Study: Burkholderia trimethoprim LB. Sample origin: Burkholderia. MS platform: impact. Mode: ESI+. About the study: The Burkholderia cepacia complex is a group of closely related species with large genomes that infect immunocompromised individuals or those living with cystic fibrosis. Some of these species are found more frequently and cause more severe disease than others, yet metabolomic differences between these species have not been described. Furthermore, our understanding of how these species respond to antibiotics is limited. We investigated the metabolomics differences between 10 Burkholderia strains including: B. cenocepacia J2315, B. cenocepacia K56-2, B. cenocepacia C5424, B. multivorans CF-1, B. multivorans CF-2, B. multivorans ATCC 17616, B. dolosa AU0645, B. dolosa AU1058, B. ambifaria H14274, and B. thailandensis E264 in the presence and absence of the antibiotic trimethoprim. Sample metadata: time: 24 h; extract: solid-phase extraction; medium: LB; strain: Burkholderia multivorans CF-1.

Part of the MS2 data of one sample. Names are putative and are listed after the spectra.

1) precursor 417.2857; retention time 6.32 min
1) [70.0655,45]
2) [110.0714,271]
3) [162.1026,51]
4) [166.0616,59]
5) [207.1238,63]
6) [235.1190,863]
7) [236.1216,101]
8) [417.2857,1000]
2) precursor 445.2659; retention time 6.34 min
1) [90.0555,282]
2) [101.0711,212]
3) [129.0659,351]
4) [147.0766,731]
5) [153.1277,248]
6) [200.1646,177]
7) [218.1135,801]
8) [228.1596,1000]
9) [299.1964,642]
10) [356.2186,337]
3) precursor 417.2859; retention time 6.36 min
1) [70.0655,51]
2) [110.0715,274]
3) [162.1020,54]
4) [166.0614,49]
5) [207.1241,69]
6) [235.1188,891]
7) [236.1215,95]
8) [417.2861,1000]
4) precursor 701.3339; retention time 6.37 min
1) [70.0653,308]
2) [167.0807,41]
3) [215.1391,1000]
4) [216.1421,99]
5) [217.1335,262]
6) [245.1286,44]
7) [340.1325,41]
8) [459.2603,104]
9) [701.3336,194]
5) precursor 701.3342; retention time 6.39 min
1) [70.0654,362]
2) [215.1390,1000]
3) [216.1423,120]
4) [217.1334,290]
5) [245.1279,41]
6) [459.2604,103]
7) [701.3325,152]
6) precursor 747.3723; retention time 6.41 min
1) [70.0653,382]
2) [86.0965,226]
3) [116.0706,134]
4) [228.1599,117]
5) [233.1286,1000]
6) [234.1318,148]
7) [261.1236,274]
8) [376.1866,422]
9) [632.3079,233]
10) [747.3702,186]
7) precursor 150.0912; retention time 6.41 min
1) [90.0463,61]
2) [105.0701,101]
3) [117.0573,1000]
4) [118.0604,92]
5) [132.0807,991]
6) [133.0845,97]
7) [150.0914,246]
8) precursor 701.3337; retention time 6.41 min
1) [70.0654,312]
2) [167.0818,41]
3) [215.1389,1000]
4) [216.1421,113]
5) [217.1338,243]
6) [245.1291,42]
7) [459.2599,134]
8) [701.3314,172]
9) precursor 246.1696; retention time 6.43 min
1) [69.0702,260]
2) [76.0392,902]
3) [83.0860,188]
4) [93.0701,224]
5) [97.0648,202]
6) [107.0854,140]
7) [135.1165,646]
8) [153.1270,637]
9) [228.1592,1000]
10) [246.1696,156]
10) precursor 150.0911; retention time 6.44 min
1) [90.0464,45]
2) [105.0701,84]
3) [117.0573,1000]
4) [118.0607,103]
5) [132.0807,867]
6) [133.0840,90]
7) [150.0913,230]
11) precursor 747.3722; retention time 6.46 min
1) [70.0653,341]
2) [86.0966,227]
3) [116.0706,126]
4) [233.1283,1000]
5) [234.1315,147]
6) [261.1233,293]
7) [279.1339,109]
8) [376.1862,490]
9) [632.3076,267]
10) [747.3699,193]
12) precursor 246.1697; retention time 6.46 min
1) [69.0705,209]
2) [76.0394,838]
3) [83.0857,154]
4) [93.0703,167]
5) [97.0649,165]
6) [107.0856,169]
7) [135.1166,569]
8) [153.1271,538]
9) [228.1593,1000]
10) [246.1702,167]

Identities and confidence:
1 (417.2857): The ion is C23H37N4O3+.
Assigned peaks: m/z 70.0655 C4H8N+ | m/z 110.0714 C5H8N3+ | m/z 162.1026 C9H12N3+ | m/z 166.0616 C7H8N3O2+ | m/z 207.1238 C10H15N4O+ | m/z 235.1190 C11H15N4O2+ | m/z 417.2857 C23H37N4O3+ (precursor)
Possible structures for C23H38N4O4 [M+H-H2O]+ (probability): CCCCCCCCCCCC(=O)NC(Cc1cnc[nH]1)C(=O)N1CCCC1C(=O)O (in silico) (23%) | none of these (77%)
2 (445.2659): Likely formula C20H36N4O7 ([M+H]+, ion C20H37N4O7+). Class: Polypeptides.
Assigned peaks: m/z 90.0555 C3H8NO2+ | m/z 101.0711 C4H9N2O+ | m/z 129.0659 C5H9N2O2+ | m/z 147.0766 C5H11N2O3+ | m/z 153.1277 C10H17O+ | m/z 200.1646 C11H22NO2+ | m/z 218.1135 C8H16N3O4+ | m/z 228.1596 C12H22NO3+ | m/z 299.1964 C15H27N2O4+ | m/z 356.2186 C17H30N3O5+ (C3H7NO2 lost)
Possible structures for C20H36N4O7 [M+H]+ (probability): CCCCCCCC(O)CC(=O)NCC(=O)NC(C)C(=O)NCC(=O)NC(C)C(=O)O (in silico) (15%) | none of these (85%)
3 (417.2859): The ion is C23H37N4O3+.
Assigned peaks: m/z 70.0655 C4H8N+ | m/z 110.0715 C5H8N3+ | m/z 162.1020 C9H12N3+ | m/z 166.0614 C7H8N3O2+ | m/z 207.1241 C10H15N4O+ | m/z 235.1188 C11H15N4O2+ | m/z 417.2861 C23H37N4O3+ (precursor)
Possible structures for C23H38N4O4 [M+H-H2O]+ (probability): CCCCCCCCCCCC(=O)NC(Cc1cnc[nH]1)C(=O)N1CCCC1C(=O)O (in silico) (23%) | none of these (77%)
4 (701.3339): No annotation.
5 (701.3342): Not annotated.
6 (747.3723): Likely formula C39H50N6O9 ([M+H]+, ion C39H51N6O9+). Class: Polypeptides.
Assigned peaks: m/z 70.0653 C4H8N+ | m/z 86.0965 C5H12N+ | m/z 116.0706 C5H10NO2+ | m/z 228.1599 C12H22NO3+ | m/z 233.1286 C13H17N2O2+ | m/z 261.1236 C14H17N2O3+ | m/z 376.1866 C19H26N3O5+ | m/z 632.3079 C34H42N5O7+ | m/z 747.3702 C39H51N6O9+ (precursor)
Possible structures for C39H50N6O9 [M+H]+ (probability): CC(C)CC(NC(=O)C(Cc1ccccc1)NC(=O)C1CCC(=O)N1)C(=O)N1CCCC1C(=O)NC(Cc1ccc(O)cc1)C(=O)N1CCCC1C(=O)O (in silico) (16%) | none of these (84%)
7 (150.0912): Likely formula C9H11NO ([M+H]+, ion C9H12NO+).
Assigned peaks: m/z 105.0701 C8H9+ (CH3NO lost) | m/z 117.0573 C8H7N+• | m/z 132.0807 C9H10N+ (H2O lost) | m/z 150.0914 C9H12NO+ (precursor)
Possible structures for C9H11NO [M+H]+ (probability): Cathinone, CC(N)C(=O)c1ccccc1 (37%) | 2-amino-1-(4-methylphenyl)ethanone, Cc1ccc(C(=O)CN)cc1 (5%) | 2-(methylamino)-1-phenylethanone, CNCC(=O)c1ccccc1 (4%) | none of these (54%)
8 (701.3337): Best formula C37H42F2N8O4 as [M+H]+; not identified further.
Assigned peaks: m/z 70.0654 C4H8N+ | m/z 215.1389 C10H19N2O3+ | m/z 701.3314 C37H43F2N8O4+ (precursor)
9 (246.1696): [M+H]+, C12H23NO4, OC(CCCCCCC)CC(=O)NCC(=O)O, 3-hydroxydecanoyl glycine [level 2].
Assigned peaks: m/z 69.0702 C5H9+ | m/z 76.0392 C2H6NO2+ | m/z 83.0860 C6H11+ | m/z 93.0701 C7H9+ | m/z 97.0648 C6H9O+ | m/z 107.0854 C8H11+ | m/z 135.1165 C10H15+ | m/z 153.1270 C10H17O+ (C2H7NO3 lost) | m/z 228.1592 C12H22NO3+ (H2O lost) | m/z 246.1696 C12H24NO4+ (precursor)
10 (150.0911): The ion is C9H12NO+. Possibly formed in the source.
Assigned peaks: m/z 105.0701 C8H9+ (CH3NO lost) | m/z 117.0573 C8H7N+• | m/z 132.0807 C9H10N+ (H2O lost) | m/z 150.0913 C9H12NO+ (precursor)
11 (747.3722): Likely formula C39H50N6O9 ([M+H]+, ion C39H51N6O9+). Class: Polypeptides.
Assigned peaks: m/z 70.0653 C4H8N+ | m/z 86.0966 C5H12N+ | m/z 116.0706 C5H10NO2+ | m/z 233.1283 C13H17N2O2+ | m/z 261.1233 C14H17N2O3+ | m/z 376.1862 C19H26N3O5+ | m/z 632.3076 C34H42N5O7+ | m/z 747.3699 C39H51N6O9+ (precursor)
Possible structures for C39H50N6O9 [M+H]+ (probability): CC(C)CC(NC(=O)C(Cc1ccccc1)NC(=O)C1CCC(=O)N1)C(=O)N1CCCC1C(=O)NC(Cc1ccc(O)cc1)C(=O)N1CCCC1C(=O)O (in silico) (16%) | none of these (84%)
12 (246.1697): [M+H]+, C12H23NO4, CCCCCCCC(O)CC(=O)NCC(=O)O, 3-hydroxydecanoyl glycine [level 2].
Assigned peaks: m/z 69.0705 C5H9+ | m/z 76.0394 C2H6NO2+ | m/z 83.0857 C6H11+ | m/z 93.0703 C7H9+ | m/z 97.0649 C6H9O+ | m/z 107.0856 C8H11+ | m/z 135.1166 C10H15+ | m/z 153.1271 C10H17O+ (C2H7NO3 lost) | m/z 228.1593 C12H22NO3+ (H2O lost) | m/z 246.1702 C12H24NO4+ (precursor)
